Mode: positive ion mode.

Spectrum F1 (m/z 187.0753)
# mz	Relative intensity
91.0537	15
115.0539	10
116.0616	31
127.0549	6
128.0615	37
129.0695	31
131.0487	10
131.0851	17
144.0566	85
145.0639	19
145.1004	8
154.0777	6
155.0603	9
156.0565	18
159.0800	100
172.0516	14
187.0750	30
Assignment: Ion formula C12H11O2+; adduct and structure open. (p = 1.00). RT = 9.9 min.
Assigned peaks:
  m/z 91.0537 C7H7+
  m/z 115.0539 C9H7+
  m/z 116.0616 C9H8+•
  m/z 128.0615 C10H8+•
  m/z 129.0695 C10H9+
  m/z 131.0487 C9H7O+
  m/z 131.0851 C10H11+
  m/z 144.0566 C10H8O+•
  m/z 145.0639 C10H9O+
  m/z 156.0565 C11H8O+•
  m/z 159.0800 C11H11O+
  m/z 172.0516 C11H8O2+•
  m/z 187.0750 C12H11O2+ (precursor)

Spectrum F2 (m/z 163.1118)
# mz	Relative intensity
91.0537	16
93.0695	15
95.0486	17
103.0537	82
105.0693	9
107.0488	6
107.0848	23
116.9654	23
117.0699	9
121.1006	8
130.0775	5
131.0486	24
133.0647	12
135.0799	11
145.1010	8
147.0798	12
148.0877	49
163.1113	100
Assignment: Ion formula C11H15O+; adduct and structure open. (p = 1.00). RT = 9.8 min.
Assigned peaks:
  m/z 91.0537 C7H7+
  m/z 93.0695 C7H9+
  m/z 95.0486 C6H7O+
  m/z 103.0537 C8H7+
  m/z 105.0693 C8H9+
  m/z 107.0488 C7H7O+
  m/z 107.0848 C8H11+
  m/z 117.0699 C9H9+
  m/z 121.1006 C9H13+
  m/z 133.0647 C9H9O+
  m/z 135.0799 C9H11O+
  m/z 145.1010 C11H13+
  m/z 147.0798 C10H11O+
  m/z 148.0877 C10H12O+•
  m/z 163.1113 C11H15O+ (precursor)

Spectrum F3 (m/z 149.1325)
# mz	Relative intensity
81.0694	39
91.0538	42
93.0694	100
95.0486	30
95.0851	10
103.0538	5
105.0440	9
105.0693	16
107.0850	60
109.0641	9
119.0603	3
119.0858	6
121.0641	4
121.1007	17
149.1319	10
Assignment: Ion formula C11H17+; adduct and structure open. (p = 1.00). RT = 10.0 min.
Assigned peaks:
  m/z 81.0694 C6H9+
  m/z 91.0538 C7H7+
  m/z 93.0694 C7H9+
  m/z 95.0851 C7H11+
  m/z 105.0693 C8H9+
  m/z 107.0850 C8H11+
  m/z 119.0858 C9H11+
  m/z 121.1007 C9H13+
  m/z 149.1319 C11H17+ (precursor)

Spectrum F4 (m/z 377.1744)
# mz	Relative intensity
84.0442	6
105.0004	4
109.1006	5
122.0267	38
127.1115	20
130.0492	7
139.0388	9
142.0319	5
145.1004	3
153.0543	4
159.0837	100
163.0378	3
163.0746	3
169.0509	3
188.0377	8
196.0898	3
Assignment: Likely formula C16H28N2O6S ([M+H]+, ion C16H29N2O6S+). Likely class: Carboxylic acids and derivatives. (p = 0.91). RT = 10.0 min.
Assigned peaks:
  m/z 84.0442 C4H6NO+
  m/z 109.1006 C8H13+
  m/z 122.0267 C3H8NO2S+
  m/z 127.1115 C8H15O+
  m/z 130.0492 C5H8NO3+
  m/z 139.0388 C7H7O3+
  m/z 142.0319 C6H8NOS+
  m/z 159.0837 C8H15OS+
  m/z 188.0377 C7H10NO3S+

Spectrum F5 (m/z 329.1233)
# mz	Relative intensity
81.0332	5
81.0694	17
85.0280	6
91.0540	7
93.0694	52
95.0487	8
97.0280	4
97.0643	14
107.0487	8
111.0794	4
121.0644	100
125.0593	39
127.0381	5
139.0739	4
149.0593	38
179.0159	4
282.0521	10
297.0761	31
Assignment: Ion formula C15H21O8+; adduct and structure open. Likely class: Prenol lipids. (p = 1.00). RT = 9.8 min.
Possible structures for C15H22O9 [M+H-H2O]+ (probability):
  48% aucubin, OCC1=CC(O)C2C=COC(OC3OC(CO)C(O)C(O)C3O)C12
  52% none of these
Assigned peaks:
  m/z 81.0332 C5H5O+
  m/z 81.0694 C6H9+
  m/z 85.0280 C4H5O2+
  m/z 91.0540 C7H7+
  m/z 93.0694 C7H9+
  m/z 95.0487 C6H7O+
  m/z 97.0280 C5H5O2+
  m/z 97.0643 C6H9O+
  m/z 107.0487 C7H7O+
  m/z 121.0644 C8H9O+
  m/z 125.0593 C7H9O2+
  m/z 127.0381 C6H7O3+
  m/z 149.0593 C9H9O2+

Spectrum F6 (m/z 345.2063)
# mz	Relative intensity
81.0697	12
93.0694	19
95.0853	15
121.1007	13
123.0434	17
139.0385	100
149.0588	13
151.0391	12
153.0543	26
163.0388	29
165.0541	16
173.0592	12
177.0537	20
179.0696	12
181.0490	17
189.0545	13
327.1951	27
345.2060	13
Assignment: Ion formula C21H29O4+; adduct and structure open. (p = 1.00). RT = 9.9 min.
Assigned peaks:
  m/z 81.0697 C6H9+
  m/z 93.0694 C7H9+
  m/z 95.0853 C7H11+
  m/z 121.1007 C9H13+
  m/z 123.0434 C7H7O2+
  m/z 139.0385 C7H7O3+
  m/z 149.0588 C9H9O2+
  m/z 151.0391 C8H7O3+
  m/z 153.0543 C8H9O3+
  m/z 163.0388 C9H7O3+
  m/z 165.0541 C9H9O3+
  m/z 173.0592 C11H9O2+
  m/z 177.0537 C10H9O3+
  m/z 179.0696 C10H11O3+
  m/z 181.0490 C9H9O4+
  m/z 189.0545 C11H9O3+
  m/z 327.1951 C21H27O3+
  m/z 345.2060 C21H29O4+ (precursor)

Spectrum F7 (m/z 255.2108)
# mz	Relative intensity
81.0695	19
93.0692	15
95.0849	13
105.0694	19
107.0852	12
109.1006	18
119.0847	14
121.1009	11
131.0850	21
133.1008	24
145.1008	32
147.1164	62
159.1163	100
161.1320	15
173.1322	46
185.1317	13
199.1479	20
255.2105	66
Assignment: Ion formula C19H27+; adduct and structure open. Likely class: Steroids and steroid derivatives. (p = 1.00). RT = 10.0 min.
Assigned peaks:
  m/z 81.0695 C6H9+
  m/z 93.0692 C7H9+
  m/z 95.0849 C7H11+
  m/z 105.0694 C8H9+
  m/z 107.0852 C8H11+
  m/z 109.1006 C8H13+
  m/z 119.0847 C9H11+
  m/z 121.1009 C9H13+
  m/z 131.0850 C10H11+
  m/z 133.1008 C10H13+
  m/z 145.1008 C11H13+
  m/z 147.1164 C11H15+
  m/z 159.1163 C12H15+
  m/z 161.1320 C12H17+
  m/z 173.1322 C13H17+
  m/z 185.1317 C14H17+
  m/z 199.1479 C15H19+
  m/z 255.2105 C19H27+ (precursor)

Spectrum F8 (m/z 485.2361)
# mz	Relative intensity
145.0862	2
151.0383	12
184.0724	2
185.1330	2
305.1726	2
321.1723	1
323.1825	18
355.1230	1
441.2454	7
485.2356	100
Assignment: Likely formula C22H38O10 ([M+Na]+, ion C22H38NaO10+). (p = 0.97). RT = 9.8 min.
Assigned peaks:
  m/z 145.0862 C7H13O3+
  m/z 151.0383 C8H7O3+
  m/z 184.0724 C9H12O4+•
  m/z 323.1825 C16H28NaO5+
  m/z 441.2454 C21H38NaO8+
  m/z 485.2356 C22H38NaO10+ (precursor)

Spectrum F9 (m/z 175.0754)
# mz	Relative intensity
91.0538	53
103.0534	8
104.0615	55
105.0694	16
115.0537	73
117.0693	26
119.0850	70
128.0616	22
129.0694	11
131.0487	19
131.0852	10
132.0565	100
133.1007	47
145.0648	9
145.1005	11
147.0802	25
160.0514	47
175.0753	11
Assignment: Ion formula C11H11O2+; adduct and structure open. (p = 1.00). RT = 9.9 min.
Assigned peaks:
  m/z 91.0538 C7H7+
  m/z 103.0534 C8H7+
  m/z 104.0615 C8H8+•
  m/z 105.0694 C8H9+
  m/z 115.0537 C9H7+
  m/z 117.0693 C9H9+
  m/z 119.0850 C9H11+
  m/z 128.0616 C10H8+•
  m/z 129.0694 C10H9+
  m/z 131.0487 C9H7O+
  m/z 131.0852 C10H11+
  m/z 132.0565 C9H8O+•
  m/z 145.0648 C10H9O+
  m/z 147.0802 C10H11O+
  m/z 160.0514 C10H8O2+•
  m/z 175.0753 C11H11O2+ (precursor)

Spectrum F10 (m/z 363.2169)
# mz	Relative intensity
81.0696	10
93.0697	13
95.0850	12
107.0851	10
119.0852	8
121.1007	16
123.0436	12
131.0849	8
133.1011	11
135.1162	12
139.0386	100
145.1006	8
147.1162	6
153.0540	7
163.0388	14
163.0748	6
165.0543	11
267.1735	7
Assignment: Ion formula C21H31O5+; adduct and structure open. (p = 1.00). RT = 9.9 min.
Assigned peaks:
  m/z 81.0696 C6H9+
  m/z 93.0697 C7H9+
  m/z 95.0850 C7H11+
  m/z 107.0851 C8H11+
  m/z 119.0852 C9H11+
  m/z 121.1007 C9H13+
  m/z 123.0436 C7H7O2+
  m/z 131.0849 C10H11+
  m/z 133.1011 C10H13+
  m/z 135.1162 C10H15+
  m/z 139.0386 C7H7O3+
  m/z 145.1006 C11H13+
  m/z 147.1162 C11H15+
  m/z 153.0540 C8H9O3+
  m/z 163.0388 C9H7O3+
  m/z 163.0748 C10H11O2+
  m/z 165.0543 C9H9O3+
  m/z 267.1735 C19H23O+

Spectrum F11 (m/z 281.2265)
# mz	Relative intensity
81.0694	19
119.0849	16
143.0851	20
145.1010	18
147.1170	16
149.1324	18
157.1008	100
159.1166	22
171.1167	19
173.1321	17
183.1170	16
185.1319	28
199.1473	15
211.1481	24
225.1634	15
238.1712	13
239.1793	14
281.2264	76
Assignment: Ion formula C21H29+; adduct and structure open. (p = 1.00). RT = 10.0 min.
Assigned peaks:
  m/z 81.0694 C6H9+
  m/z 119.0849 C9H11+
  m/z 143.0851 C11H11+
  m/z 145.1010 C11H13+
  m/z 147.1170 C11H15+
  m/z 149.1324 C11H17+
  m/z 157.1008 C12H13+
  m/z 159.1166 C12H15+
  m/z 171.1167 C13H15+
  m/z 173.1321 C13H17+
  m/z 183.1170 C14H15+
  m/z 185.1319 C14H17+
  m/z 199.1473 C15H19+
  m/z 211.1481 C16H19+
  m/z 225.1634 C17H21+
  m/z 238.1712 C18H22+•
  m/z 239.1793 C18H23+
  m/z 281.2264 C21H29+ (precursor)

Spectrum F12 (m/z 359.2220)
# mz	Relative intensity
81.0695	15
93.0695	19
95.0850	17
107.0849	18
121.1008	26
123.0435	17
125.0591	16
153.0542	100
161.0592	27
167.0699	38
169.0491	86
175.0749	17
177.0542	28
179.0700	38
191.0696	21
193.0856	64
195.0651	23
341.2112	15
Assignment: Ion formula C22H31O4+; adduct and structure open. (p = 1.00). RT = 9.9 min.
Assigned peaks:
  m/z 81.0695 C6H9+
  m/z 93.0695 C7H9+
  m/z 95.0850 C7H11+
  m/z 107.0849 C8H11+
  m/z 121.1008 C9H13+
  m/z 123.0435 C7H7O2+
  m/z 125.0591 C7H9O2+
  m/z 153.0542 C8H9O3+
  m/z 161.0592 C10H9O2+
  m/z 167.0699 C9H11O3+
  m/z 169.0491 C8H9O4+
  m/z 175.0749 C11H11O2+
  m/z 177.0542 C10H9O3+
  m/z 179.0700 C10H11O3+
  m/z 191.0696 C11H11O3+
  m/z 193.0856 C11H13O3+
  m/z 195.0651 C10H11O4+

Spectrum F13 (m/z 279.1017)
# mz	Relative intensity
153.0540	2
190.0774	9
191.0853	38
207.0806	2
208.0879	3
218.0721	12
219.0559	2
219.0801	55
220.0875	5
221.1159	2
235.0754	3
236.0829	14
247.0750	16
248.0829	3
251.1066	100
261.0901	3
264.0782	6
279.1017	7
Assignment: Ion formula C18H15O3+; adduct and structure open. (p = 1.00). RT = 9.9 min.
Assigned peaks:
  m/z 191.0853 C15H11+
  m/z 218.0721 C16H10O+•
  m/z 219.0801 C16H11O+
  m/z 236.0829 C16H12O2+•
  m/z 247.0750 C17H11O2+
  m/z 251.1066 C17H15O2+
  m/z 279.1017 C18H15O3+ (precursor)

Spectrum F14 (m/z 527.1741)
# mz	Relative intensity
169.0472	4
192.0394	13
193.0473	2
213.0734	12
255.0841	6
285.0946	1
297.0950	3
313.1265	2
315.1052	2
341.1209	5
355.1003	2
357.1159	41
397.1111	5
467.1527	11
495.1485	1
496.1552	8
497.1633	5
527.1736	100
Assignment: Likely formula C22H32O13 ([M+Na]+, ion C22H32NaO13+). (p = 0.98). RT = 9.8 min.
Assigned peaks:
  m/z 169.0472 C6H10NaO4+
  m/z 192.0394 C8H9NaO4+•
  m/z 213.0734 C8H14NaO5+
  m/z 297.0950 C14H17O7+
  m/z 341.1209 C16H21O8+
  m/z 357.1159 C16H21O9+
  m/z 397.1111 C18H21O10+
  m/z 467.1527 C22H27O11+
  m/z 527.1736 C22H32NaO13+ (precursor)

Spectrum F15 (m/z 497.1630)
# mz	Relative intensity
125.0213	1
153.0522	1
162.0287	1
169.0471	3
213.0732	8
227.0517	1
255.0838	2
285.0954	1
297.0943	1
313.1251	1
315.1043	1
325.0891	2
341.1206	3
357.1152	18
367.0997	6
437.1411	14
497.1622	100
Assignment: Likely formula C21H30O12 ([M+Na]+, ion C21H30NaO12+). (p = 0.99). RT = 9.9 min.
Assigned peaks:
  m/z 125.0213 C4H6NaO3+
  m/z 169.0471 C6H10NaO4+
  m/z 213.0732 C8H14NaO5+
  m/z 227.0517 C8H12NaO6+
  m/z 255.0838 C10H16NaO6+
  m/z 285.0954 C13H17O7+
  m/z 297.0943 C12H18NaO7+
  m/z 313.1251 C13H22NaO7+
  m/z 315.1043 C12H20NaO8+
  m/z 325.0891 C13H18NaO8+
  m/z 357.1152 C14H22NaO9+
  m/z 367.0997 C15H20NaO9+
  m/z 437.1411 C19H26NaO10+
  m/z 497.1622 C21H30NaO12+ (precursor)

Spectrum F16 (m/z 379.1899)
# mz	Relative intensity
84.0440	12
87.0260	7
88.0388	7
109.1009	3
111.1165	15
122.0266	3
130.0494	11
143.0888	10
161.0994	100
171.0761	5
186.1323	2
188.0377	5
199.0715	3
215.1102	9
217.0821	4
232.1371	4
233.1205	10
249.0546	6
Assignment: Likely formula C16H30N2O6S ([M+H]+, ion C16H31N2O6S+). Likely class: Carboxylic acids and derivatives. (p = 0.97). RT = 9.8 min.
Assigned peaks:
  m/z 84.0440 C4H6NO+
  m/z 87.0260 C4H7S+
  m/z 88.0388 C3H6NO2+
  m/z 111.1165 C8H15+
  m/z 130.0494 C5H8NO3+
  m/z 143.0888 C8H15S+
  m/z 161.0994 C8H17OS+
  m/z 171.0761 C7H11N2O3+
  m/z 188.0377 C7H10NO3S+
  m/z 215.1102 C11H19O2S+
  m/z 217.0821 C8H13N2O5+
  m/z 233.1205 C11H21O3S+

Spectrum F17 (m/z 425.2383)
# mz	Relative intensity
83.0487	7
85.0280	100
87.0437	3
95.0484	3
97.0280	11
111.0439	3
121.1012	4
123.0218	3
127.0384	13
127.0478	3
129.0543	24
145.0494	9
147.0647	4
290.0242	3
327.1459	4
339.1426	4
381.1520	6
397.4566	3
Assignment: Likely formula C19H36O10 ([M+H]+, ion C19H37O10+). Likely class: Fatty Acyls. (p = 0.94). RT = 9.8 min.
Assigned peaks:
  m/z 83.0487 C5H7O+
  m/z 85.0280 C4H5O2+
  m/z 97.0280 C5H5O2+
  m/z 121.1012 C9H13+
  m/z 127.0384 C6H7O3+
  m/z 129.0543 C6H9O3+
  m/z 145.0494 C6H9O4+
  m/z 147.0647 C6H11O4+

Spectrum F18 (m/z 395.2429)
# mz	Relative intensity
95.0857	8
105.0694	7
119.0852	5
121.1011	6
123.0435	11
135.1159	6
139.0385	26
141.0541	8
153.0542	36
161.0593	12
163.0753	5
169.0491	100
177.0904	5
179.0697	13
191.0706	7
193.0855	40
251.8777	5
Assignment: Ion formula C22H35O6+; adduct and structure open. (p = 0.91). RT = 9.9 min.
Assigned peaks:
  m/z 95.0857 C7H11+
  m/z 105.0694 C8H9+
  m/z 119.0852 C9H11+
  m/z 121.1011 C9H13+
  m/z 123.0435 C7H7O2+
  m/z 135.1159 C10H15+
  m/z 139.0385 C7H7O3+
  m/z 141.0541 C7H9O3+
  m/z 153.0542 C8H9O3+
  m/z 161.0593 C10H9O2+
  m/z 163.0753 C10H11O2+
  m/z 169.0491 C8H9O4+
  m/z 177.0904 C11H13O2+
  m/z 179.0697 C10H11O3+
  m/z 193.0855 C11H13O3+

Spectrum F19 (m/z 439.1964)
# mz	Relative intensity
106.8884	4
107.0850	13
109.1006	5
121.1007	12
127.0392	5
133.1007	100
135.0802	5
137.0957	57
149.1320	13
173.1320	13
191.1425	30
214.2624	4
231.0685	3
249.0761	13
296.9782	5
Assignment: Ion formula C22H31O9+; adduct and structure open. (p = 0.94). RT = 10.0 min.
Assigned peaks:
  m/z 107.0850 C8H11+
  m/z 109.1006 C8H13+
  m/z 121.1007 C9H13+
  m/z 127.0392 C6H7O3+
  m/z 133.1007 C10H13+
  m/z 135.0802 C9H11O+
  m/z 137.0957 C9H13O+
  m/z 149.1320 C11H17+
  m/z 173.1320 C13H17+
  m/z 191.1425 C13H19O+

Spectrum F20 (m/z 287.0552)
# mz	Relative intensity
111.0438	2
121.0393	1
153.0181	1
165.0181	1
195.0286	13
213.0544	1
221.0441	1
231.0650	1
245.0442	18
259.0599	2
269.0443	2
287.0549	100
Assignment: Ion formula C15H11O6+; adduct and structure open. Likely class: Coumarins and derivatives. (p = 1.00). RT = 9.7 min.
Assigned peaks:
  m/z 153.0181 C7H5O4+
  m/z 165.0181 C8H5O4+
  m/z 195.0286 C9H7O5+
  m/z 221.0441 C11H9O5+
  m/z 245.0442 C13H9O5+
  m/z 259.0599 C14H11O5+
  m/z 269.0443 C15H9O5+
  m/z 287.0549 C15H11O6+ (precursor)

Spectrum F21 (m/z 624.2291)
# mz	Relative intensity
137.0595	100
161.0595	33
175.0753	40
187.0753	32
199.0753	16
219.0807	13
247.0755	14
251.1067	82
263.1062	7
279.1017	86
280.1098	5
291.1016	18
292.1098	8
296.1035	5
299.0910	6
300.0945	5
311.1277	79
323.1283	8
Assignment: Likely formula C29H34O14 ([M+NH4]+, ion C29H38NO14+). Likely class: 2-arylbenzofuran flavonoids. (p = 0.91). RT = 9.9 min.
Possible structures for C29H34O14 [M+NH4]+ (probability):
  10% COc1cc(C2Oc3c(OC)cc(C=CCOC4OC(COC(=O)CC(=O)O)C(O)C(O)C4O)cc3C2CO)ccc1O (in silico)
  90% none of these
Assigned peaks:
  m/z 137.0595 C8H9O2+
  m/z 161.0595 C10H9O2+
  m/z 175.0753 C11H11O2+
  m/z 187.0753 C12H11O2+
  m/z 199.0753 C13H11O2+
  m/z 219.0807 C16H11O+
  m/z 247.0755 C17H11O2+
  m/z 251.1067 C17H15O2+
  m/z 263.1062 C18H15O2+
  m/z 299.0910 C17H15O5+

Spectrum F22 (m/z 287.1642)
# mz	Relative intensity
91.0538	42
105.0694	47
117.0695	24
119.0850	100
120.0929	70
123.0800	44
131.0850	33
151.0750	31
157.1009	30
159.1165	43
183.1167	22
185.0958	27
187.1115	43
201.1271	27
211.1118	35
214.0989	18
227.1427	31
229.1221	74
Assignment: Ion formula C18H23O3+; adduct and structure open. (p = 0.98). RT = 10.0 min.
Assigned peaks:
  m/z 91.0538 C7H7+
  m/z 105.0694 C8H9+
  m/z 117.0695 C9H9+
  m/z 119.0850 C9H11+
  m/z 120.0929 C9H12+•
  m/z 123.0800 C8H11O+
  m/z 131.0850 C10H11+
  m/z 151.0750 C9H11O2+
  m/z 157.1009 C12H13+
  m/z 159.1165 C12H15+
  m/z 183.1167 C14H15+
  m/z 185.0958 C13H13O+
  m/z 187.1115 C13H15O+
  m/z 201.1271 C14H17O+
  m/z 211.1118 C15H15O+
  m/z 214.0989 C14H14O2+•
  m/z 227.1427 C16H19O+
  m/z 229.1221 C15H17O2+

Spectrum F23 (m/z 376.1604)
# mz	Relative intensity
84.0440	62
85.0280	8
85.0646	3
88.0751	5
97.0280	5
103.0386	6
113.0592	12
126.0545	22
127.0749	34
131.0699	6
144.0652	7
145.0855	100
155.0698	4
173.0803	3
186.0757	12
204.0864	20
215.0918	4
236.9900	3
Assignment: Tentative composition C16H26NO9+. (p = 0.63). RT = 9.8 min.
Assigned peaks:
  m/z 84.0440 C4H6NO+
  m/z 85.0280 C4H5O2+
  m/z 88.0751 C4H10NO+
  m/z 97.0280 C5H5O2+
  m/z 103.0386 C4H7O3+
  m/z 113.0592 C6H9O2+
  m/z 126.0545 C6H8NO2+
  m/z 127.0749 C7H11O2+
  m/z 131.0699 C6H11O3+
  m/z 144.0652 C6H10NO3+
  m/z 145.0855 C7H13O3+
  m/z 155.0698 C8H11O3+
  m/z 186.0757 C8H12NO4+
  m/z 204.0864 C8H14NO5+

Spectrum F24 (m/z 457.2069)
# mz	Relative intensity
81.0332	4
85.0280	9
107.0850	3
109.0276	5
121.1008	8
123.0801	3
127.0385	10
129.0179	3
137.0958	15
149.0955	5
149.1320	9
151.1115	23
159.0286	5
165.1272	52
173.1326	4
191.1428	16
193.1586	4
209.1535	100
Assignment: Ion formula C22H33O10+; adduct and structure open. Likely class: Fatty Acyls. (p = 0.99). RT = 9.9 min.
Assigned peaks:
  m/z 85.0280 C4H5O2+
  m/z 109.0276 C6H5O2+
  m/z 121.1008 C9H13+
  m/z 127.0385 C6H7O3+
  m/z 137.0958 C9H13O+
  m/z 149.0955 C10H13O+
  m/z 149.1320 C11H17+
  m/z 151.1115 C10H15O+
  m/z 159.0286 C6H7O5+
  m/z 165.1272 C11H17O+
  m/z 191.1428 C13H19O+
  m/z 193.1586 C13H21O+
  m/z 209.1535 C13H21O2+

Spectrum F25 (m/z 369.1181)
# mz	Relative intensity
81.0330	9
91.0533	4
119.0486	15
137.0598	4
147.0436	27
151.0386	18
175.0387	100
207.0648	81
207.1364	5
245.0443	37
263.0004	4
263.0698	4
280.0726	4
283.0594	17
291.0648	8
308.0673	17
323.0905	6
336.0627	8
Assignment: Ion formula C17H21O9+; adduct and structure open. (p = 0.99). RT = 10.0 min.
Assigned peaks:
  m/z 81.0330 C5H5O+
  m/z 91.0533 C7H7+
  m/z 119.0486 C8H7O+
  m/z 137.0598 C8H9O2+
  m/z 147.0436 C9H7O2+
  m/z 151.0386 C8H7O3+
  m/z 175.0387 C10H7O3+
  m/z 207.0648 C11H11O4+
  m/z 207.1364 C13H19O2+
  m/z 283.0594 C16H11O5+

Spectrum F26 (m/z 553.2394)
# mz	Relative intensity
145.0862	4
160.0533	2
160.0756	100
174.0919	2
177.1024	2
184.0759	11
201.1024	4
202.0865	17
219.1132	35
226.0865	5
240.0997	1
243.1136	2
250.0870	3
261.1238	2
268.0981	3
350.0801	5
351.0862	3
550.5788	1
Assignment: Not annotated. RT = 10.0 min

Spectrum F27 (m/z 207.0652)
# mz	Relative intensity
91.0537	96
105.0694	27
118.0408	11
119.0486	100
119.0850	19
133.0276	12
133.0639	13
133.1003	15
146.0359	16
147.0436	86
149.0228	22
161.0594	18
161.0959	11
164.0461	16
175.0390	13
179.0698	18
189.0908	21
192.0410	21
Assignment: Ion formula C11H11O4+; adduct and structure open. Likely class: Cinnamic acids and derivatives. (p = 1.00). RT = 9.9 min.
Assigned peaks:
  m/z 91.0537 C7H7+
  m/z 105.0694 C8H9+
  m/z 118.0408 C8H6O+•
  m/z 119.0486 C8H7O+
  m/z 119.0850 C9H11+
  m/z 133.0276 C8H5O2+
  m/z 133.0639 C9H9O+
  m/z 146.0359 C9H6O2+•
  m/z 147.0436 C9H7O2+
  m/z 149.0228 C8H5O3+
  m/z 161.0594 C10H9O2+
  m/z 164.0461 C9H8O3+•
  m/z 175.0390 C10H7O3+
  m/z 179.0698 C10H11O3+
  m/z 192.0410 C10H8O4+•

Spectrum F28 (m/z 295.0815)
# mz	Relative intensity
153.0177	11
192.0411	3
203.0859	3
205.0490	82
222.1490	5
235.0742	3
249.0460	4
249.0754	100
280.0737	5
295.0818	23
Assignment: Likely formula C14H14O7 ([M+H]+, ion C14H15O7+). Likely class: Benzopyrans. (p = 0.99). RT = 9.9 min.
Possible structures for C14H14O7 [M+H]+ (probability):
  15% O=C(O)C(O)CCCc1cc(=O)c2c(O)cc(O)cc2o1 (in silico)
  85% none of these
Assigned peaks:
  m/z 153.0177 C7H5O4+
  m/z 205.0490 C11H9O4+
  m/z 249.0754 C13H13O5+
  m/z 295.0818 C14H15O7+ (precursor)

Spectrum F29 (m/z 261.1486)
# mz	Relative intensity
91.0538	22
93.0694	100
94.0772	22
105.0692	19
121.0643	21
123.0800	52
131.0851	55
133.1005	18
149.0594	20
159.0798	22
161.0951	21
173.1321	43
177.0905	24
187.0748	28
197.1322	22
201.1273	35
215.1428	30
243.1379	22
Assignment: Ion formula C16H21O3+; adduct and structure open. (p = 1.00). RT = 10.0 min.
Assigned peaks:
  m/z 91.0538 C7H7+
  m/z 93.0694 C7H9+
  m/z 105.0692 C8H9+
  m/z 121.0643 C8H9O+
  m/z 123.0800 C8H11O+
  m/z 131.0851 C10H11+
  m/z 133.1005 C10H13+
  m/z 149.0594 C9H9O2+
  m/z 159.0798 C11H11O+
  m/z 161.0951 C11H13O+
  m/z 173.1321 C13H17+
  m/z 177.0905 C11H13O2+
  m/z 187.0748 C12H11O2+
  m/z 197.1322 C15H17+
  m/z 201.1273 C14H17O+
  m/z 215.1428 C15H19O+
  m/z 243.1379 C16H19O2+

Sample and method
Organism or sample type: Sorghum bicolor
Mass spectrometer: Orbitrap Fusion
Study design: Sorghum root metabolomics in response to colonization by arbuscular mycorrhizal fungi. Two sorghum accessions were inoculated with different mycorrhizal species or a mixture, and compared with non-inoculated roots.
Run details: method: HSS T3 reversed-phase LC, positive ESI, Orbitrap Fusion; strain: accession PI29; material: root
Dataset: Sorghum Root Metabolomics
Keywords: Sorghum, root, plant
